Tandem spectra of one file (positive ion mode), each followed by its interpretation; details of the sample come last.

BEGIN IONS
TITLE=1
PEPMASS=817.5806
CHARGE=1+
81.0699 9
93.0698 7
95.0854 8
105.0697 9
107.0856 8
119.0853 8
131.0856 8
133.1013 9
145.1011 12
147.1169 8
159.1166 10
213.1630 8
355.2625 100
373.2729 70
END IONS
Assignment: Composition C48H81O10+; not identified further. It comes off at 6.2 min.
Chance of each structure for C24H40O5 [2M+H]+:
  Muricholic acid, CC(CCC(=O)O)C1CCC2C3C(O)C(O)C4CC(O)CCC4(C)C3CCC12C, p=0.30
  3a,4b,7a-trihydroxy-5b-cholanoic acid, CC(CCC(=O)O)C1CCC2C3C(O)CC4C(O)C(O)CCC4(C)C3CCC12C, p=0.03
  other, p=0.67
Peak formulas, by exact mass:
  373.2729: C24H37O3+
  355.2625: C24H35O2+
  213.1630: C16H21+
  159.1166: C12H15+
  147.1169: C11H15+
  145.1011: C11H13+
  133.1013: C10H13+
  131.0856: C10H11+
  119.0853: C9H11+
  107.0856: C8H11+
  105.0697: C8H9+
  95.0854: C7H11+
  93.0698: C7H9+
  81.0699: C6H9+

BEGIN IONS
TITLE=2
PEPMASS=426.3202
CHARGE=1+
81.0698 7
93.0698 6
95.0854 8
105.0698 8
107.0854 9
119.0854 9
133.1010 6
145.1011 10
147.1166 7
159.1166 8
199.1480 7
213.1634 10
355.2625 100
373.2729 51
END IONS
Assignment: cholic acid, C24H40O5, [M+NH4]+, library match (level 2). SMILES C1CC2C3C(O)CC4CC(O)CCC4(C)C3CC(O)C2(C)C1C(C)CCC(=O)O. It comes off at 6.1 min.
Peak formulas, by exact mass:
  373.2729: C24H37O3+ loss of 2 H2O + NH3
  355.2625: C24H35O2+ loss of H9NO3
  213.1634: C16H21+
  199.1480: C15H19+
  159.1166: C12H15+
  147.1166: C11H15+
  145.1011: C11H13+
  133.1010: C10H13+
  119.0854: C9H11+
  107.0854: C8H11+
  105.0698: C8H9+
  95.0854: C7H11+
  93.0698: C7H9+
  81.0698: C6H9+

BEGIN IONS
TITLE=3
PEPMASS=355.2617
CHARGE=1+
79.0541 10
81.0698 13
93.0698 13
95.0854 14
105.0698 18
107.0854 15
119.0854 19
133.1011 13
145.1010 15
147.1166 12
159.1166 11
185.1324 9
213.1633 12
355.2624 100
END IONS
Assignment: Composition C24H35O2+; not identified further. Class: Steroids and steroid derivatives. May be an in-source fragment. It comes off at 6.1 min.
Peak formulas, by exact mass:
  355.2624: precursor
  213.1633: C16H21+
  185.1324: C14H17+
  159.1166: C12H15+
  147.1166: C11H15+
  145.1010: C11H13+
  133.1011: C10H13+
  119.0854: C9H11+
  107.0854: C8H11+
  105.0698: C8H9+
  95.0854: C7H11+
  93.0698: C7H9+
  81.0698: C6H9+
  79.0541: C6H7+

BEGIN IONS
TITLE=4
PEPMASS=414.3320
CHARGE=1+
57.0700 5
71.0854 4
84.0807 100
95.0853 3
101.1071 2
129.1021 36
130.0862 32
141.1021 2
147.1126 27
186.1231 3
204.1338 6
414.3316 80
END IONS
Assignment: Likely formula C22H43N3O4 ([M+H]+, ion C22H44N3O4+). It comes off at 6.3 min.
Chance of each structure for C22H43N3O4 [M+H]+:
  CCCCCCCCCCCCCC(=O)NCC(=O)NC(CCCCN)C(=O)O (in silico), p=0.22
  other, p=0.78
Peak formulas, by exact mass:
  414.3316: precursor
  204.1338: C8H18N3O3+
  147.1126: C6H15N2O2+
  130.0862: C6H12NO2+
  129.1021: C6H13N2O+
  84.0807: C5H10N+
  57.0700: C4H9+

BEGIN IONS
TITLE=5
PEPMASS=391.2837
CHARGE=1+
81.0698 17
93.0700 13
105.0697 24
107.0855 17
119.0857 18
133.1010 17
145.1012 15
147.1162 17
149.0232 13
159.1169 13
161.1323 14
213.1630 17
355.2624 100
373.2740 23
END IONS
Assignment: [M+H-H2O]+, C24H40O5, CC(CCC(=O)O)C1CCC2C3C(O)CC4CC(O)CCC4(C)C3CC(O)C12C, cholic acid [level 2]. It comes off at 6.1 min.
Peak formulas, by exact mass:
  373.2740: C24H37O3+ loss of H2O
  355.2624: C24H35O2+ loss of 2 H2O
  213.1630: C16H21+
  161.1323: C12H17+
  159.1169: C12H15+
  147.1162: C11H15+
  145.1012: C11H13+
  133.1010: C10H13+
  119.0857: C9H11+
  107.0855: C8H11+
  105.0697: C8H9+
  93.0700: C7H9+
  81.0698: C6H9+

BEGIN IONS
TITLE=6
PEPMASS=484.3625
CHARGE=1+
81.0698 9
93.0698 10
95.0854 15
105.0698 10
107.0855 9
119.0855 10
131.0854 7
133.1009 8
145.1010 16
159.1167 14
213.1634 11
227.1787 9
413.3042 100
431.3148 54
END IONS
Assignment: Composition C27H50NO6+; not identified further. It comes off at 6.2 min.
Peak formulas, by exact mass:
  431.3148: C27H43O4+ loss of 2 H2O + NH3
  413.3042: C27H41O3+ loss of H9NO3
  227.1787: C17H23+
  213.1634: C16H21+
  159.1167: C12H15+
  145.1010: C11H13+
  133.1009: C10H13+
  131.0854: C10H11+
  119.0855: C9H11+
  107.0855: C8H11+
  105.0698: C8H9+
  95.0854: C7H11+
  93.0698: C7H9+
  81.0698: C6H9+

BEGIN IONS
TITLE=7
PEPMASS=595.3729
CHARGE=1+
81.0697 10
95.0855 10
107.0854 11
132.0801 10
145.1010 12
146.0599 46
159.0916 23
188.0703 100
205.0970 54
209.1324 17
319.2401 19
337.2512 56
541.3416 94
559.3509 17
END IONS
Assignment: [M+H]+ of Trp-CA (C35H50N2O6); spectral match. CC(CCC(=O)NC(Cc1c[nH]c2ccccc12)C(=O)O)C1CCC2C3C(O)CC4CC(O)CCC4(C)C3CC(O)C12C. It comes off at 6.3 min.
Peak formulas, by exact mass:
  541.3416: C35H45N2O3+ loss of 3 H2O
  337.2512: C24H33O+
  209.1324: C16H17+
  205.0970: C11H13N2O2+
  188.0703: C11H10NO2+
  159.0916: C10H11N2+ tryptophan immonium
  146.0599: C9H8NO+
  145.1010: C11H13+
  132.0801: C9H10N+
  107.0854: C8H11+
  95.0855: C7H11+
  81.0697: C6H9+

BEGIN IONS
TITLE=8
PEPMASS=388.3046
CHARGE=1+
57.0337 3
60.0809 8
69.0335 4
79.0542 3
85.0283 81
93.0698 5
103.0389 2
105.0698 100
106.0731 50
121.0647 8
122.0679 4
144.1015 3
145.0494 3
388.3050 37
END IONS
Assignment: Lipid: CAR 14:0;O (C21H41NO5, [M+H]+). The places of the oxygens and of any double bond are not determined. It comes off at 6.3 min.
Peak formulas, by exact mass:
  388.3050: precursor
  121.0647: C8H9O+
  105.0698: C8H9+
  93.0698: C7H9+
  85.0283: C4H5O2+
  69.0335: C4H5O+
  60.0809: C3H10N+

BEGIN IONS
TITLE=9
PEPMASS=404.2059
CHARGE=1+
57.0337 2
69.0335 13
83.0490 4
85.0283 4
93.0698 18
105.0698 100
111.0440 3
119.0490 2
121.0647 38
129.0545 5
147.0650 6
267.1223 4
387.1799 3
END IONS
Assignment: Likely formula C22H26O6 ([M+NH4]+, ion C22H30NO6+). It comes off at 6.2 min.
Chance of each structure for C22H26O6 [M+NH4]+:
  Cc1ccc(C2OC3COC(c4ccc(C)cc4)OC3C(C(O)CO)O2)cc1, p=0.47
  Cc1ccc(C2OCC(C(O)C(O)C3COC(c4ccc(C)cc4)O3)O2)cc1, p=0.09
  Cc1ccccc1C1OC2COC(c3ccccc3C)OC2C(C(O)CO)O1, p=0.04
  Cc1ccc(C2OCC(C3OC(c4ccc(C)cc4)OC3C(O)CO)O2)cc1, p=0.03
  other, p=0.37
Peak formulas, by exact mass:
  267.1223: C14H19O5+
  147.0650: C6H11O4+
  129.0545: C6H9O3+
  121.0647: C8H9O+
  105.0698: C8H9+
  93.0698: C7H9+
  85.0283: C4H5O2+
  83.0490: C5H7O+
  69.0335: C4H5O+

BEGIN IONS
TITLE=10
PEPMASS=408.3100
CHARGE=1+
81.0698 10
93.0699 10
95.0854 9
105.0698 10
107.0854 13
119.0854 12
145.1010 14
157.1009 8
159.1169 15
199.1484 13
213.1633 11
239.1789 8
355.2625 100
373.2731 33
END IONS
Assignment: Composition C24H42NO4+; not identified further. It comes off at 6.1 min.
Chance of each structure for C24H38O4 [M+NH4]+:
  Apocholic acid, CC(CCC(=O)O)C1CCC2=C3CCC4CC(O)CCC4(C)C3CC(O)C21C, p=0.37
  7alpha-hydroxy-3-oxo-5beta-cholan-24-oate, CC(CCC(=O)O)C1CCC2C3C(O)CC4CC(=O)CCC4(C)C3CCC12C, p=0.07
  other, p=0.56
Peak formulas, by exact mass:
  373.2731: C24H37O3+ loss of H2O + NH3
  355.2625: C24H35O2+ loss of 2 H2O + NH3
  213.1633: C16H21+
  199.1484: C15H19+
  159.1169: C12H15+
  157.1009: C12H13+
  145.1010: C11H13+
  119.0854: C9H11+
  107.0854: C8H11+
  105.0698: C8H9+
  95.0854: C7H11+
  93.0699: C7H9+
  81.0698: C6H9+

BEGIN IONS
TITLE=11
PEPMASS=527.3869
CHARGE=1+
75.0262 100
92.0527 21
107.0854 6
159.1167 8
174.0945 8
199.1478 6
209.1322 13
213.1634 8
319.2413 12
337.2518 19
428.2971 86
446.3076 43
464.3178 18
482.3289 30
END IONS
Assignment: Ion formula probably C29H55N2O4S+. It comes off at 6.3 min.
Peak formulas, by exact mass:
  482.3289: C27H48NO4S+ loss of C2H7N
  464.3178: C27H46NO3S+ loss of C2H9NO
  446.3076: C27H44NO2S+ loss of C2H11NO2
  428.2971: C27H42NOS+ loss of C2H13NO3
  337.2518: C16H37N2O3S+
  319.2413: C16H35N2O2S+
  213.1634: C16H21+
  199.1478: C15H19+
  174.0945: C8H16NOS+
  159.1167: C12H15+
  107.0854: C8H11+
  92.0527: C3H10NS+
  75.0262: C3H7S+

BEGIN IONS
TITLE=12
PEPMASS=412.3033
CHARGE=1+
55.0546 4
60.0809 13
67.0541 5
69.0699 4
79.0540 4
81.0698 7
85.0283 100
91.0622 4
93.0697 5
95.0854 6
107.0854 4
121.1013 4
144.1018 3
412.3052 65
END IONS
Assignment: CAR 16:2;O, C23H41NO5, [M+H]+; acylcarnitine by its class-specific fragments. It comes off at 6.2 min.
Peak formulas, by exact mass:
  412.3052: precursor
  107.0854: C8H11+
  95.0854: C7H11+
  93.0697: C7H9+
  85.0283: C4H5O2+
  81.0698: C6H9+
  79.0540: C6H7+
  67.0541: C5H7+
  60.0809: C3H10N+

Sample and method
Sample origin: Mus musculus
Instrument: Q Exactive
Preparation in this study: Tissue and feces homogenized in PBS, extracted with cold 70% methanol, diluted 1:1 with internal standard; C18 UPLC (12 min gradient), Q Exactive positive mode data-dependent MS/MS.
Sample: genotype: Baat knockout; material: duodenum; extract: 70% methanol
Study: BAAT knockout mouse metabolome
Repository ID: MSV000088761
